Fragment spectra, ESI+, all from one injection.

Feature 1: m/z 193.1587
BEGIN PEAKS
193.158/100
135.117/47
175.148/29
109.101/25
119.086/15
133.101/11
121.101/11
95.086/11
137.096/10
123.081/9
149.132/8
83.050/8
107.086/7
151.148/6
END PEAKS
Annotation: Fragments: 175.148 C13H19+, 135.117 C10H15+, 133.101 C10H13+, 121.101 C9H13+, 119.086 C9H11+, 109.101 C8H13+. Composition C13H21O+; not identified further. RT 7.7 min.

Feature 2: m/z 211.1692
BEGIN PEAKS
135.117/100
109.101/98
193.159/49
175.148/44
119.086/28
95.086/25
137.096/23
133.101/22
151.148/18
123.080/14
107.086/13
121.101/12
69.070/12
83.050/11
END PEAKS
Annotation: Main product ions: 193.159 C13H21O+, 175.148 C13H19+, 137.096 C9H13O+, 135.117 C10H15+, 109.101 C8H13+, 95.086 C7H11+. Composition C13H23O2+; not identified further. RT 7.7 min.

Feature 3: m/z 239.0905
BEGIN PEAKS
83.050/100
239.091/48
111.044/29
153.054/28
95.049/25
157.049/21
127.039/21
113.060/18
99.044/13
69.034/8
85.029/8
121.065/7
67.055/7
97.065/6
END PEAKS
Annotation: Peaks explained: 153.054 C8H9O3+, 111.044 C6H7O2+, 83.050 C5H7O+. Composition C12H15O5+; not identified further. RT 8.2 min.

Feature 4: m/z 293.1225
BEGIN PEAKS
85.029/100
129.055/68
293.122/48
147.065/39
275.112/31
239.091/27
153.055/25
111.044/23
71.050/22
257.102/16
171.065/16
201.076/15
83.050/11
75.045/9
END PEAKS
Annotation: Fragments: 147.065 C6H11O4+, 129.055 C6H9O3+, 85.029 C4H5O2+. Composition C12H21O8+; not identified further. RT 8.4 min.

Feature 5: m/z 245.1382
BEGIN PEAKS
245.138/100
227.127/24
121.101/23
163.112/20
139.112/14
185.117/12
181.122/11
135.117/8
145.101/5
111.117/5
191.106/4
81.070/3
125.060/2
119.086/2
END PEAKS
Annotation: Peaks explained: 227.127 C12H19O4+, 185.117 C10H17O3+, 181.122 C11H17O2+, 163.112 C11H15O+, 139.112 C9H15O+, 121.101 C9H13+. Likely formula C12H20O5 ([M+H]+, ion C12H21O5+). RT 8.0 min.
Ranked candidates for C12H20O5 [M+H]+: Pandangolide 1a, CC1CCCCCC(O)C(=O)C(O)CC(=O)O1 0.09; 6-[5-(carboxymethyl)oxolan-2-yl]hexanoic acid, O=C(O)CCCCCC1CCC(CC(=O)O)O1 0.05; O=C(O)CCCCCCCC1OC(=O)CC1O 0.03; not listed 0.83

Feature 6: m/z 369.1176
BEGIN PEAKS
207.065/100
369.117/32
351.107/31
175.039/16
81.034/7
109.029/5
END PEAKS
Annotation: Assigned ions: 351.107 C17H19O8+, 207.065 C11H11O4+. Composition C17H21O9+; not identified further. RT 8.4 min.

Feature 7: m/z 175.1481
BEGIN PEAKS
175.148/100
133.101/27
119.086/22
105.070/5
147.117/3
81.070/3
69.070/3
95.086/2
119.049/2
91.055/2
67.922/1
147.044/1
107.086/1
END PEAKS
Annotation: Assigned ions: 147.117 C11H15+, 133.101 C10H13+, 119.086 C9H11+, 105.070 C8H9+. Composition C13H19+; not identified further. Co-elutes with scan 1, which gives this ion as a fragment: possibly formed in the source. RT 7.7 min.

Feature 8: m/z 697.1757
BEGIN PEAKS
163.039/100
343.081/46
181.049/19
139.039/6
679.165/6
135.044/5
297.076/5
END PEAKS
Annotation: Peaks explained: 343.081 C18H15O7+, 163.039 C9H7O3+. Likely formula C34H32O16 ([M+H]+, ion C34H33O16+). RT 8.0 min.
Ranked candidates for C34H32O16 [M+H]+: O=C(C=Cc1ccc(O)c(O)c1)OC1CC(O)(C(=O)O)CC(O)C1OC(=O)C1C(c2ccc(O)c(O)c2)C(C(=O)O)C1c1ccc(O)c(O)c1 (in silico) 0.14; O=C(C=Cc1ccc(O)c(O)c1)OC1C(O)CC(O)(C(=O)O)CC1OC(=O)C1C(c2ccc(O)c(O)c2)C(C(=O)O)C1c1ccc(O)c(O)c1 (in silico) 0.07; not listed 0.79

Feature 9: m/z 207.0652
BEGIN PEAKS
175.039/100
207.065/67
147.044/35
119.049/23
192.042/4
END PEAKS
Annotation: Fragment formulas: 175.039 C10H7O3+, 147.044 C9H7O2+. Composition C11H11O4+; not identified further. Class: Cinnamic acids and derivatives. RT 7.9 min.

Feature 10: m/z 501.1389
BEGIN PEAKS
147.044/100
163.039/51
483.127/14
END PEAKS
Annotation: Fragments: 163.039 C9H7O3+, 147.044 C9H7O2+. Likely formula C25H24O11 ([M+H]+, ion C25H25O11+). Class: Organooxygen compounds. RT 8.1 min.
Ranked candidates for C25H24O11 [M+H]+: O=C(C=Cc1ccc(O)c(O)c1)OC1CC(O)(C(=O)O)CC(O)C1OC(=O)C=Cc1ccc(O)cc1 0.06; O=C(C=Cc1cccc(O)c1)OC1CC(O)(C(=O)O)CC(O)C1OC(=O)C=Cc1ccc(O)c(O)c1 0.06; not listed 0.88

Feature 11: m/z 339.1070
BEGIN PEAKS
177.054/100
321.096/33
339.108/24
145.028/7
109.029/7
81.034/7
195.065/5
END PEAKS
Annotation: Fragment formulas: 321.096 C16H17O7+, 195.065 C10H11O4+, 177.054 C10H9O3+, 109.029 C6H5O2+, 81.034 C5H5O+. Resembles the [M+H-H2O]+ spectrum of Glucopyranose, 1-O-[(2E)-3-(2-hydroxyphenyl)-1-oxo-2-propen-1-yl]- (O=C(C=Cc1ccccc1O)OC1OC(CO)C(O)C(O)C1O, m/z 309.0969); the precursor differs by +CH2O. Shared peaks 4, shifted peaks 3. Ion formula C16H19O8+. The scaffold is a hypothesis. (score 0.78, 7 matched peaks). RT 8.0 min.

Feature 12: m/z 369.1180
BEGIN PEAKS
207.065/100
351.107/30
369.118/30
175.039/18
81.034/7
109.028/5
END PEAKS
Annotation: Fragment formulas: 351.107 C17H19O8+, 207.065 C11H11O4+, 175.039 C10H7O3+, 81.034 C5H5O+. Composition C17H21O9+; not identified further. Class: Cinnamic acids and derivatives. RT 7.9 min.

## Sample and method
Sample origin: Solanum
MS platform: Q Exactive Plus
Preparation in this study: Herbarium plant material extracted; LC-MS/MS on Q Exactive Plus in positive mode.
Run details: method: positive mode, Q Exactive Plus; material: herbarium plant specimen
Study: RFA Herbarium Solanum samples 2018
